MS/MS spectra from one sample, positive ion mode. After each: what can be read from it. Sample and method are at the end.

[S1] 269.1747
Other peaks (≤ 10 %): m/z 71.049 [C4H7O+ loss of C11H18O3], 109.101 [C8H13+ loss of C7H12O4], 85.065 [C5H9O+ loss of C10H16O3], 105.070 [C8H9+ loss of C7H16O4], 57.070 [C4H9+], 99.080 [C6H11O+ loss of C9H14O3], 123.117 [C9H15+ loss of C6H10O4], 95.049 [C6H7O+ loss of C9H18O3], 209.190, 251.201, 71.086 [C5H11+ loss of C10H14O4], 147.117 [C11H15+ loss of C4H10O4]
Main peaks (> 10 %): m/z 81.070 [C6H9+ loss of C9H16O4], 269.175 [C15H25O4+ precursor], 93.070 [C7H9+ loss of C8H16O4], 67.055 [C5H7+], 149.133 [C11H17+ loss of C4H8O4], 107.086 [C8H11+ loss of C7H14O4], 95.086 [C7H11+ loss of C8H14O4], 159.117 [C12H15+ loss of C3H10O4], 79.054 [C6H7+ loss of C9H18O4], 57.034 [C3H5O+], 121.101 [C9H13+ loss of C6H12O4], 69.070 [C5H9+], 83.086 [C6H11+ loss of C9H14O4], 133.101 [C10H13+ loss of C5H12O4], 195.138 [C12H19O2+ loss of C3H6O2], 97.065 [C6H9O+ loss of C9H16O3], 135.117 [C10H15+ loss of C5H10O4], 91.054 [C7H7+ loss of C8H18O4], 131.086 [C10H11+ loss of C5H14O4], 117.070 [C9H9+ loss of C6H16O4], 177.127 [C12H17O+ loss of C3H8O3], 111.080 [C7H11O+ loss of C8H14O3], 83.049 [C5H7O+ loss of C10H18O3], 55.055 [C4H7+]
Identity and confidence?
Composition C15H25O4+; not identified further. Retention 303 s.

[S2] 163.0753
Other peaks (≤ 10 %): m/z 91.054, 109.065
Main peaks (> 10 %): m/z 163.075 [C10H11O2+ precursor], 119.049 [C8H7O+ loss of C2H4O], 105.033 [C7H5O+ loss of C3H6O]
Best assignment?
Composition C10H11O2+; not identified further. Retention 307 s.

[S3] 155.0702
Other peaks (≤ 10 %): m/z 71.049, 67.055 [C5H7+ loss of C3H4O3], 125.060, 81.034, 123.044 [C7H7O2+ loss of CH4O], 112.052, 96.057, 113.964, 65.039 [C5H5+ loss of C3H6O3], 124.052
Main peaks (> 10 %): m/z 95.049 [C6H7O+ loss of C2H4O2], 155.070 [C8H11O3+ precursor], 127.075 [C7H11O2+ loss of CO], 97.065
What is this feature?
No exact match. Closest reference: 3,4-Dimethoxy-5-hydroxybenzaldehyde, COc1cc(C=O)cc(O)c1OC ([M+H]+ 183.0652), shifted by -27.9949 (-CO). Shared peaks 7, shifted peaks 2. Ion C8H11O3+, neutral C8H10O3. The link is tentative. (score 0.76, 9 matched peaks). Retention 307 s.

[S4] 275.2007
Other peaks (≤ 10 %): m/z 257.190 [C18H25O+ loss of H2O], 107.086 [C8H11+ loss of C10H16O2], 95.086 [C7H11+ loss of C11H16O2], 93.070 [C7H9+ loss of C11H18O2], 131.085 [C10H11+ loss of C8H16O2], 161.133 [C12H17+ loss of C6H10O2], 219.174 [C15H23O+ loss of C3H4O], 67.055 [C5H7+], 121.101 [C9H13+ loss of C9H14O2], 79.054 [C6H7+ loss of C12H20O2], 173.133 [C13H17+ loss of C5H10O2], 69.070 [C5H9+], 55.055 [C4H7+], 83.086 [C6H11+ loss of C12H16O2], 109.101 [C8H13+ loss of C10H14O2], 117.070 [C9H9+ loss of C9H18O2], 239.179 [C18H23+ loss of 2 H2O], 149.096 [C10H13O+ loss of C8H14O], 135.117 [C10H15+ loss of C8H12O2], 57.034 [C3H5O+], 185.132 [C14H17+ loss of C4H10O2], 157.101 [C12H13+ loss of C6H14O2], 171.117 [C13H15+ loss of C5H12O2], 163.112 [C11H15O+ loss of C7H12O], 109.065 [C7H9O+ loss of C11H18O], 183.117, 203.143 [C14H19O+ loss of C4H8O]
Main peaks (> 10 %): m/z 275.201 [C18H27O2+ precursor], 133.101 [C10H13+ loss of C8H14O2], 147.117 [C11H15+ loss of C7H12O2], 105.070 [C8H9+ loss of C10H18O2], 119.086 [C9H11+ loss of C9H16O2], 91.054 [C7H7+ loss of C11H20O2], 159.117 [C12H15+ loss of C6H12O2], 145.101 [C11H13+ loss of C7H14O2], 81.070 [C6H9+ loss of C12H18O2]
What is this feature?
Composition C18H27O2+; not identified further. Retention 308 s.

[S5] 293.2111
Main peaks (> 10 %): m/z 275.201 [C18H27O2+ loss of H2O], 293.211 [C18H29O3+ precursor], 149.096 [C10H13O+ loss of C8H16O2], 107.086 [C8H11+ loss of C10H18O3], 125.096 [C8H13O+ loss of C10H16O2], 247.206 [C17H27O+ loss of CH2O2], 79.054 [C6H7+], 81.070 [C6H9+], 97.101 [C7H13+ loss of C11H16O3], 179.143 [C12H19O+ loss of C6H10O2], 189.112, 67.055 [C5H7+], 93.070 [C7H9+], 257.190 [C18H25O+ loss of 2 H2O], 109.101 [C8H13+ loss of C10H16O3], 57.070 [C4H9+], 133.101 [C10H13+ loss of C8H16O3], 95.049 [C6H7O+ loss of C12H22O2], 121.101 [C9H13+ loss of C9H16O3], 119.086 [C9H11+ loss of C9H18O3], 71.086 [C5H11+], 177.127 [C12H17O+ loss of C6H12O2], 105.070 [C8H9+ loss of C10H20O3], 95.086 [C7H11+ loss of C11H18O3], 55.055 [C4H7+], 131.086 [C10H11+ loss of C8H18O3], 135.080 [C9H11O+ loss of C9H18O2], 147.117 [C11H15+ loss of C7H14O3], 99.080 [C6H11O+ loss of C12H18O2], 151.112 [C10H15O+ loss of C8H14O2], 159.117 [C12H15+ loss of C6H14O3], 83.086 [C6H11+], 91.054 [C7H7+], 117.070 [C9H9+ loss of C9H20O3], 229.195 [C17H25+ loss of CH2O2 + H2O], 127.112 [C8H15O+ loss of C10H14O2]
Identity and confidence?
Composition C18H29O3+; not identified further. Retention 312 s.

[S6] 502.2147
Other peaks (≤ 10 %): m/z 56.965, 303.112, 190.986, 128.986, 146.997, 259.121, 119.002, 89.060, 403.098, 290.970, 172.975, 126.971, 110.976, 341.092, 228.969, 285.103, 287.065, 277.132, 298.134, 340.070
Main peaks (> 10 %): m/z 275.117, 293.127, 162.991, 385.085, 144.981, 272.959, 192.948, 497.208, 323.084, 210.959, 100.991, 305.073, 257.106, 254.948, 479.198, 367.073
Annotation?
No confident match or formula. Retention 316 s.

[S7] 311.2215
Main peaks (> 10 %): m/z 293.211 [C18H29O3+ loss of H2O], 71.086 [C5H11+], 57.070 [C4H9+], 198.991, 275.200 [C18H27O2+ loss of 2 H2O], 99.008 [C4H3O3+], 81.070 [C6H9+], 125.096 [C8H13O+ loss of C10H18O3], 95.086 [C7H11+], 67.055 [C5H7+], 137.096 [C9H13O+ loss of C9H18O3], 109.101 [C8H13+], 107.085 [C8H11+], 195.138 [C12H19O2+ loss of C6H12O2], 93.070 [C7H9+], 121.101 [C9H13+ loss of C9H18O4], 151.112 [C10H15O+ loss of C8H16O3], 101.023 [C4H5O3+], 83.086 [C6H11+], 69.070 [C5H9+], 55.055 [C4H7+], 119.085 [C9H11+ loss of C9H20O4], 97.101 [C7H13+], 135.117 [C10H15+ loss of C8H16O4], 133.101 [C10H13+ loss of C8H18O4], 107.049 [C7H7O+], 247.205, 177.127 [C12H17O+ loss of C6H14O3], 79.054 [C6H7+], 99.080 [C6H11O+], 109.065 [C7H9O+], 55.018 [C3H3O+], 257.190 [C18H25O+ loss of 3 H2O], 91.054 [C7H7+], 145.101 [C11H13+ loss of C7H18O4], 180.980
What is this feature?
Composition C18H31O4+; not identified further. Retention 319 s.

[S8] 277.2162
Other peaks (≤ 10 %): m/z 161.133 [C12H17+ loss of C6H12O2], 99.080 [C6H11O+ loss of C12H18O], 83.086 [C6H11+ loss of C12H18O2], 147.117 [C11H15+ loss of C7H14O2], 91.054 [C7H7+ loss of C11H22O2], 259.206 [C18H27O+ loss of H2O], 55.055 [C4H7+], 151.112 [C10H15O+ loss of C8H14O], 163.148 [C12H19+ loss of C6H10O2], 145.101 [C11H13+ loss of C7H16O2], 221.154 [C14H21O2+ loss of C4H8], 163.112 [C11H15O+ loss of C7H14O], 131.086 [C10H11+ loss of C8H18O2], 215.023, 111.080 [C7H11O+ loss of C11H18O], 159.117 [C12H15+ loss of C6H14O2], 97.101 [C7H13+ loss of C11H16O2], 175.148 [C13H19+ loss of C5H10O2]
Main peaks (> 10 %): m/z 277.216 [C18H29O2+ precursor], 93.070 [C7H9+ loss of C11H20O2], 135.117 [C10H15+ loss of C8H14O2], 107.086 [C8H11+ loss of C10H18O2], 121.101 [C9H13+ loss of C9H16O2], 81.070 [C6H9+ loss of C12H20O2], 95.086 [C7H11+ loss of C11H18O2], 79.054 [C6H7+ loss of C12H22O2], 149.133 [C11H17+ loss of C7H12O2], 67.055 [C5H7+], 197.012, 71.086 [C5H11+], 179.143 [C12H19O+ loss of C6H10O], 109.101 [C8H13+ loss of C10H16O2], 69.070 [C5H9+], 119.086 [C9H11+ loss of C9H18O2], 133.101 [C10H13+ loss of C8H16O2], 105.070 [C8H9+ loss of C10H20O2]
What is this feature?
Composition C18H29O2+; not identified further. Retention 323 s.

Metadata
Source: Homo sapiens
MS platform: Q Exactive
Material: feces swab
Time: day 2
Extract: ethanol-water (9:1)
Clinical group: Staphylococcus aureus device infection
Treatment: bacteriophage therapy with antibiotics
Method: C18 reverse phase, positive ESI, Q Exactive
Project: Bacteriophage
Repository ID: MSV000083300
